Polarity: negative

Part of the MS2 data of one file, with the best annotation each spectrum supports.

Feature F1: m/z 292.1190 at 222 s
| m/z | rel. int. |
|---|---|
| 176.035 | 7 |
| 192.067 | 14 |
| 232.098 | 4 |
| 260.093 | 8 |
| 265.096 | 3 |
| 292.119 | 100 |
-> The ion is C15H18NO5-.
Peaks: 292.119: C15H18NO5- (precursor) | 265.096: C13H15NO5-• | 260.093: C14H14NO4- | 232.098: C13H14NO3- | 192.067: C10H10NO3- | 176.035: C9H6NO3-

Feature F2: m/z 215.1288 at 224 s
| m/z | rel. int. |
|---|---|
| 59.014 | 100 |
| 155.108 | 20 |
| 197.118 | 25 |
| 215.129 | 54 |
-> The ion is C11H19O4-.
Peaks: 215.129: C11H19O4- (precursor) | 197.118: C11H17O3- | 155.108: C9H15O2- | 59.014: C2H3O2-

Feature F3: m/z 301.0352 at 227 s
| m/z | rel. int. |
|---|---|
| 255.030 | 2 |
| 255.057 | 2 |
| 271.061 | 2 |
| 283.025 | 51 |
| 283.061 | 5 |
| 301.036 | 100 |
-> The ion is C15H9O7-. Class: Anthracenes.

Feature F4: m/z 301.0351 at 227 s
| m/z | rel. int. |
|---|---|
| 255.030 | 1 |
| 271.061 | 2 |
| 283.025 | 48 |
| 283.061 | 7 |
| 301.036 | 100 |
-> The ion is C15H9O7-. Class: Anthracenes.

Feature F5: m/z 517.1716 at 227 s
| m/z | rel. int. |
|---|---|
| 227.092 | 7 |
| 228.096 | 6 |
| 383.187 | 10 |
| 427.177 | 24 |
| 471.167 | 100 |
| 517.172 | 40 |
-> The ion is C26H29O11-.
Peaks: 517.172: C26H29O11- (precursor) | 471.167: C25H27O9- | 427.177: C24H27O7- | 383.187: C23H27O5- | 227.092: C11H15O5-

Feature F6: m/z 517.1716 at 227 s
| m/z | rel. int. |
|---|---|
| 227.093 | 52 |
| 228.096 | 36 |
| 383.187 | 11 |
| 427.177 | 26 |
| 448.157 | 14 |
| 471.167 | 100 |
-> The ion is C26H29O11-.
Peaks: 471.167: C25H27O9- | 427.177: C24H27O7- | 383.187: C23H27O5- | 227.093: C11H15O5-

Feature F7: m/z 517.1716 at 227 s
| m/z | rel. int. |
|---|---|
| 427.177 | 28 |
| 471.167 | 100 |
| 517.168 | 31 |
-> The ion is C26H29O11-.
Peaks: 517.168: C26H29O11- (precursor) | 471.167: C25H27O9- | 427.177: C24H27O7-

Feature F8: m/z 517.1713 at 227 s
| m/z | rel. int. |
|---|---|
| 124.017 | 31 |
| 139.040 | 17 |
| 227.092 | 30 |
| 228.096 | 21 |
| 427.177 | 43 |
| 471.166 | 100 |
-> The ion is C26H29O11-.
Peaks: 471.166: C25H27O9- | 427.177: C24H27O7- | 227.092: C11H15O5- | 139.040: C7H7O3- | 124.017: C6H4O3-•

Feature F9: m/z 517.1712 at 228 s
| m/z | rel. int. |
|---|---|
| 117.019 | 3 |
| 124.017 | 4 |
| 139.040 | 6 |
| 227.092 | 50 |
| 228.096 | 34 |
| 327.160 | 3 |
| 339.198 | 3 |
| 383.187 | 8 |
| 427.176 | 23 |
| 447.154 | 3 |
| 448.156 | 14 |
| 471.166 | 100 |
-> The ion is C26H29O11-.
Peaks: 471.166: C25H27O9- | 427.176: C24H27O7- | 383.187: C23H27O5- | 227.092: C11H15O5- | 139.040: C7H7O3-

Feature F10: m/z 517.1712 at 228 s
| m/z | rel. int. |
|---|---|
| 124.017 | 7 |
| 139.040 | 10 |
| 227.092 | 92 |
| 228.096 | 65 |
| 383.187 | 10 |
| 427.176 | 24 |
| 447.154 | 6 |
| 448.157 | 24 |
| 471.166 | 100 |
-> The ion is C26H29O11-.
Peaks: 471.166: C25H27O9- | 427.176: C24H27O7- | 383.187: C23H27O5- | 227.092: C11H15O5- | 139.040: C7H7O3-

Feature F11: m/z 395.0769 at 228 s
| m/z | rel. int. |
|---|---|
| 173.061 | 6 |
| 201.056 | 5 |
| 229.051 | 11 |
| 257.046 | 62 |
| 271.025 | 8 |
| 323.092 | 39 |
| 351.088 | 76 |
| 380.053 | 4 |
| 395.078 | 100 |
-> C21H15O8-; most likely C21H16O8 as [M-H]-. No structure assigned.
Peaks: 395.078: C21H15O8- (precursor) | 351.088: C20H15O6- | 323.092: C19H15O5- | 257.046: C14H9O5- | 229.051: C13H9O4- | 201.056: C12H9O3- | 173.061: C11H9O2-
Ranked candidates for C21H16O8 [M-H]-: CC1=CC(=O)C2(O)C(=O)C3=C(O)C(=O)C4=C(Oc5c(O)cc(C)cc5O4)C3(C)C12: 32% | CC1=CC(=O)C2(O)C(=O)C3=C(O)C(=O)C4=C(Oc5cc(C)cc(O)c5O4)C3(C)C12: 17% | other: 51%

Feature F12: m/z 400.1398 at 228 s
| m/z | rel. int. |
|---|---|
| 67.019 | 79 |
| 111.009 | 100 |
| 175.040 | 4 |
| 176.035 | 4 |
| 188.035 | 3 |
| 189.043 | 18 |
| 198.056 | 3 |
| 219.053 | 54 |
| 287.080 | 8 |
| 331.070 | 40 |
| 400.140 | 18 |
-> Ion formula probably C21H22NO7-.
Peaks: 400.140: C21H22NO7- (precursor) | 331.070: C16H13NO7-• | 219.053: C11H9NO4-• | 189.043: C10H7NO3-• | 176.035: C9H6NO3- | 111.009: C5H3O3- | 67.019: C4H3O-

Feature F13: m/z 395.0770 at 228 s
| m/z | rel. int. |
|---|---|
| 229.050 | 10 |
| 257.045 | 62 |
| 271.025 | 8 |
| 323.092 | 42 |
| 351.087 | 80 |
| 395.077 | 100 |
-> C21H15O8-; most likely C21H16O8 as [M-H]-. No structure assigned.
Peaks: 395.077: C21H15O8- (precursor) | 351.087: C20H15O6- | 323.092: C19H15O5- | 257.045: C14H9O5- | 229.050: C13H9O4-
Ranked candidates for C21H16O8 [M-H]-: CC1=CC(=O)C2(O)C(=O)C3=C(O)C(=O)C4=C(Oc5c(O)cc(C)cc5O4)C3(C)C12: 32% | CC1=CC(=O)C2(O)C(=O)C3=C(O)C(=O)C4=C(Oc5cc(C)cc(O)c5O4)C3(C)C12: 17% | other: 51%

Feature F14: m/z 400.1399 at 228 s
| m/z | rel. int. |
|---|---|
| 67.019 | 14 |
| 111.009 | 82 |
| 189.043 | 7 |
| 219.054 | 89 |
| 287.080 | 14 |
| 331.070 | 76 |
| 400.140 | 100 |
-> Ion formula probably C21H22NO7-.
Peaks: 400.140: C21H22NO7- (precursor) | 331.070: C16H13NO7-• | 287.080: C15H13NO5-• | 219.054: C11H9NO4-• | 111.009: C5H3O3- | 67.019: C4H3O-

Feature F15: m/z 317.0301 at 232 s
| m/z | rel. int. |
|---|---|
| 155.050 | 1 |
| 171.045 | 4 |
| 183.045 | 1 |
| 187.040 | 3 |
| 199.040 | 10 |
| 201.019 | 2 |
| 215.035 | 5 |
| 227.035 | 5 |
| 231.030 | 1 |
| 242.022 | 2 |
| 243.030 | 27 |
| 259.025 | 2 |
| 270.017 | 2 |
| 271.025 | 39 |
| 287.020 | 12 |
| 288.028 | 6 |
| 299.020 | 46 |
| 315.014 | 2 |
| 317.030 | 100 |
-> The ion is C15H9O8-. Class: Anthracenes.
Peaks: 317.030: C15H9O8- (precursor) | 288.028: C14H8O7-• | 259.025: C13H7O6- | 243.030: C13H7O5- | 227.035: C13H7O4- | 215.035: C12H7O4- | 199.040: C12H7O3- | 187.040: C11H7O3- | 171.045: C11H7O2-

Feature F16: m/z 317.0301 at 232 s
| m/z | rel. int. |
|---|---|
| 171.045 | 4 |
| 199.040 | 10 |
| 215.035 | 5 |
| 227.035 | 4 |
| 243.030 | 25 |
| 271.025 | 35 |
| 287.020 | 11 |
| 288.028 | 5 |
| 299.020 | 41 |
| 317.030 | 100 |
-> The ion is C15H9O8-. Class: Anthracenes.
Peaks: 317.030: C15H9O8- (precursor) | 288.028: C14H8O7-• | 243.030: C13H7O5- | 227.035: C13H7O4- | 215.035: C12H7O4- | 199.040: C12H7O3- | 171.045: C11H7O2-

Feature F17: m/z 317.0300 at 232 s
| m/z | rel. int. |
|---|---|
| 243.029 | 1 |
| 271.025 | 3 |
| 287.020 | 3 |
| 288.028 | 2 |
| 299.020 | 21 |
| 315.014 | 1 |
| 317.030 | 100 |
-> The ion is C15H9O8-. Class: Anthracenes.

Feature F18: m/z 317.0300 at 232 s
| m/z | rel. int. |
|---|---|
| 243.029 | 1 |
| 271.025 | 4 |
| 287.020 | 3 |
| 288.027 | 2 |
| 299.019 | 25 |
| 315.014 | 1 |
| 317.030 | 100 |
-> The ion is C15H9O8-. Class: Anthracenes.
